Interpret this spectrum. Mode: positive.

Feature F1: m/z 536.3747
[86.096, 113] = C5H12N+
[104.109, 282] = C5H14NO+
[124.999, 104] = C2H6O4P+
[179.146, 34]
[184.073, 697] = C5H15NO4P+
[184.089, 131]
[184.098, 66] = C9H14NO3+
[261.224, 39]
[295.229, 45] = C18H31O3+
[518.328, 999]
[519.318, 113]
[520.328, 55]
[534.318, 225]
[534.424, 40]
-> lysophosphatidylcholine; LPC 19:1; C27H54NO7P; [M+H]+. The chain is known only by its carbons and double bonds. Observed at 12.2 min.
